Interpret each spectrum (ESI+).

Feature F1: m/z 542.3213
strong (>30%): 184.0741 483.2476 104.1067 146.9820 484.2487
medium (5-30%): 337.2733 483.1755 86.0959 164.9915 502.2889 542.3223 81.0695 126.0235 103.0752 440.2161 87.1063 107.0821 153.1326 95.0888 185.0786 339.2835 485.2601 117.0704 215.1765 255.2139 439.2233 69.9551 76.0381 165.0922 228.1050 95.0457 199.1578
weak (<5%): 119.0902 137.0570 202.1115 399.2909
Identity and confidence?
The ion is C26H50NNaO7P+. Likely class: Glycerophospholipids. Confidence 0.97. RT = 208 s.
Assigned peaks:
76.0381 C2H6NO2+
81.0695 C6H9+
86.0959 C5H12N+
95.0457 C4H8NaO+
103.0752 C5H11O2+
104.1067 C5H14NO+
117.0704 C9H9+
137.0570 C6H10NaO2+
146.9820 C2H5NaO4P+
164.9915 C2H7NaO5P+
165.0922 C10H13O2+
439.2233 C21H37NaO6P+
440.2161 C20H36NNaO6P+
483.2476 C23H41NaO7P+ loss of C3H9N
502.2889 C23H46NNaO7P+ loss of C3H4
542.3223 C26H50NNaO7P+ precursor

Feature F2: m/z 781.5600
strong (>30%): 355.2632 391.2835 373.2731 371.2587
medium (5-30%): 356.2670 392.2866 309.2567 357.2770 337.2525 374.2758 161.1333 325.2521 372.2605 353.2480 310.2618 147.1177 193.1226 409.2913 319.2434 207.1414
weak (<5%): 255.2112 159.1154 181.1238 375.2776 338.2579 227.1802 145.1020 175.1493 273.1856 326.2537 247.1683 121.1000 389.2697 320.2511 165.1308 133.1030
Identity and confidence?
The ion is C48H77O8+. Likely class: Steroids and steroid derivatives. Confidence 0.96. RT = 180 s.
Assigned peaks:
147.1177 C11H15+
161.1333 C12H17+
181.1238 C11H17O2+
193.1226 C12H17O2+
227.1802 C17H23+
255.2112 C19H27+
309.2567 C23H33+
319.2434 C24H31+
325.2521 C23H33O+
337.2525 C24H33O+
353.2480 C24H33O2+
355.2632 C24H35O2+
357.2770 C24H37O2+
371.2587 C24H35O3+
373.2731 C24H37O3+
391.2835 C24H39O4+
409.2913 C31H37+

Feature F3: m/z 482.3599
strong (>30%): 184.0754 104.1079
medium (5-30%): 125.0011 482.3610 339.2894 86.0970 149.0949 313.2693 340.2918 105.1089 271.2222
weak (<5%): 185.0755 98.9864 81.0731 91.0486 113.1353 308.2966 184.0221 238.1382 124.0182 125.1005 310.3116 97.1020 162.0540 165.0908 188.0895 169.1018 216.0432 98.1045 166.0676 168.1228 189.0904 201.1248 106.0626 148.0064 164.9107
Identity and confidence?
[M+H]+ of C24H52NO6P. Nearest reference: LPC O-16:0; the fit is partial. The spectrum gives chain length, not branching or attachment site. Compound class: ether lysophosphatidylcholine. RT = 223 s.
Assigned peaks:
86.0970 C5H12N+
97.1020 C7H13+
104.1079 C5H14NO+
125.0011 C2H6O4P+
482.3610 C24H53NO6P+ precursor

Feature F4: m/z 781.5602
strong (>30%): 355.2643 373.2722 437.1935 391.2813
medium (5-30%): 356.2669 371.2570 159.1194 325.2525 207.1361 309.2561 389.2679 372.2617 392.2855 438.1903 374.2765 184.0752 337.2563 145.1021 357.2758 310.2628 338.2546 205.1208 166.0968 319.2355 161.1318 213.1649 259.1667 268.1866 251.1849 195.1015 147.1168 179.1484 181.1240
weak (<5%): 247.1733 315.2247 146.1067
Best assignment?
The ion is C48H77O8+. Likely class: Steroids and steroid derivatives. Confidence 0.99. RT = 183 s.
Assigned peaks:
145.1021 C11H13+
147.1168 C11H15+
161.1318 C12H17+
181.1240 C11H17O2+
195.1015 C11H15O3+
213.1649 C16H21+
251.1849 C12H27O5+
309.2561 C23H33+
325.2525 C23H33O+
355.2643 C24H35O2+
371.2570 C24H35O3+
373.2722 C24H37O3+
389.2679 C24H37O4+

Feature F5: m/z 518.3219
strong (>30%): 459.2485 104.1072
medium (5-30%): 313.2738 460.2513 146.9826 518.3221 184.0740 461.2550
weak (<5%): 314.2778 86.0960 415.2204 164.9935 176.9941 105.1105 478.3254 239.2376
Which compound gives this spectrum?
Level 3: C24H50NO7P | [M+Na]+ | LPC 16:0 or isomer. The spectrum gives chain length, not branching or attachment site. (lysophosphatidylcholine). RT = 214 s.
Assigned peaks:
86.0960 C5H12N+
104.1072 C5H14NO+
146.9826 C2H5NaO4P+
313.2738 C19H37O3+
415.2204 C19H37NaO6P+
459.2485 C21H41NaO7P+ loss of C3H9N
518.3221 C24H50NNaO7P+ precursor

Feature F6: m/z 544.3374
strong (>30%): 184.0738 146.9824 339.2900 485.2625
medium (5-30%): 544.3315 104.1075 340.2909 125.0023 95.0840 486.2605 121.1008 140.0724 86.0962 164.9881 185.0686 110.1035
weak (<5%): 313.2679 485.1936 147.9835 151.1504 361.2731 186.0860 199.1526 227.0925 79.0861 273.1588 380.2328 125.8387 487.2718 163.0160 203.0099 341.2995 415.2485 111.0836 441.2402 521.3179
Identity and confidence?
The ion is C26H52NNaO7P+. Likely class: Glycerophospholipids. Confidence 0.95. RT = 222 s.
Assigned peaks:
86.0962 C5H12N+
104.1075 C5H14NO+
121.1008 C9H13+
146.9824 C2H5NaO4P+
485.2625 C23H43NaO7P+ loss of C3H9N
486.2605 C22H42NNaO7P+ loss of C4H10

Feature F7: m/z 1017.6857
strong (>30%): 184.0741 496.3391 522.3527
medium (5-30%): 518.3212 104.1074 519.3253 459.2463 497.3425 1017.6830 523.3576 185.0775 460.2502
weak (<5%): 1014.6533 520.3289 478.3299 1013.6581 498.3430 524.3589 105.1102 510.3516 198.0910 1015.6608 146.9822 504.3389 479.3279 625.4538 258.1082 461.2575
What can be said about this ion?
Unassigned. RT = 220 s

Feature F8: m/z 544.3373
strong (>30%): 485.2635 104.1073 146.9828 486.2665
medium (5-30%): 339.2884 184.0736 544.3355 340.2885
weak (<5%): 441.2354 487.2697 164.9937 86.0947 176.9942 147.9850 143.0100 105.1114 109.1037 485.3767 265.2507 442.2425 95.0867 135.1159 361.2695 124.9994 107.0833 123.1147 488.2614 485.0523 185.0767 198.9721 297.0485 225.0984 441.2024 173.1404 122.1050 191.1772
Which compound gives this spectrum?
Likely formula C26H52NO7P ([M+Na]+, ion C26H52NNaO7P+). Likely class: Glycerophospholipids. Confidence 0.97. RT = 226 s.
Assigned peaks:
104.1073 C5H14NO+
146.9828 C2H5NaO4P+
441.2354 C21H39NaO6P+
485.2635 C23H43NaO7P+ loss of C3H9N
544.3355 C26H52NNaO7P+ precursor

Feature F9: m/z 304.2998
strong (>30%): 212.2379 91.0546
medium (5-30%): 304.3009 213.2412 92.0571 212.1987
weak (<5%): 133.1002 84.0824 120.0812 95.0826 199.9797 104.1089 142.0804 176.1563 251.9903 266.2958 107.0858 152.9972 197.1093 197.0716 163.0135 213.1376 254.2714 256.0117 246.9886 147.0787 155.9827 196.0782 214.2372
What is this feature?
[M]+ of C21H38N: Benzododecinium, CCCCCCCCCCCC[N+](C)(C)Cc1ccccc1, or an isomer much like it. Likely class: Benzene and substituted derivatives. Confidence 0.94. RT = 234 s.
Assigned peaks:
91.0546 C7H7+
212.2379 C14H30N+ loss of C7H8
304.3009 C21H38N+ precursor
Chance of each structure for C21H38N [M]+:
Benzododecinium, CCCCCCCCCCCC[N+](C)(C)Cc1ccccc1, p=0.94
none of these, p=0.06

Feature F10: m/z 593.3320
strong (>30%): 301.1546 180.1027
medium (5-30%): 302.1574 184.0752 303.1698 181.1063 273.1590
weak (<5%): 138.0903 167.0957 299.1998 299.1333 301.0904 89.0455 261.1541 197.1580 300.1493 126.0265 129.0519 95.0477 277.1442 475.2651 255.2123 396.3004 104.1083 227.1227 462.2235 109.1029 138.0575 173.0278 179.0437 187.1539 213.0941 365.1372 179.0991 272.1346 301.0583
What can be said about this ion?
The ion is C33H45N4O6+. Likely class: Tetrapyrroles and derivatives. Confidence 1.00. RT = 237 s.
Assigned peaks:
180.1027 C10H14NO2+
184.0752 C12H10NO+
273.1590 C16H21N2O2+
301.1546 C17H21N2O3+
303.1698 C17H23N2O3+

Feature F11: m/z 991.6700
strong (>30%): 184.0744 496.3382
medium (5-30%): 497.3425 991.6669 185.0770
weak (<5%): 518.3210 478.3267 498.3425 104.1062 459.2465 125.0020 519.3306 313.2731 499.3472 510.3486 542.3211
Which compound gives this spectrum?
The ion is C48H101N2O14P2+. Likely class: Glycerophospholipids. Confidence 0.98. RT = 208 s.
Assigned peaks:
184.0744 C5H15NO4P+
991.6669 C48H101N2O14P2+ precursor

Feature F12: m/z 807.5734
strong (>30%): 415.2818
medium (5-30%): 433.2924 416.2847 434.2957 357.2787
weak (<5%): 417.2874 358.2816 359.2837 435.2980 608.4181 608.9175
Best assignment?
The ion is C48H80NaO8+. Likely class: Steroids and steroid derivatives. Confidence 1.00. RT = 191 s

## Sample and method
Source: Mus musculus
Acquired on: impact
Genotype: ApoE knockout
Material: feces
Title: ApoE-Knockout Mice Hypoxia Antibiotics
Keywords: Fecal, Mouse, Hypoxia
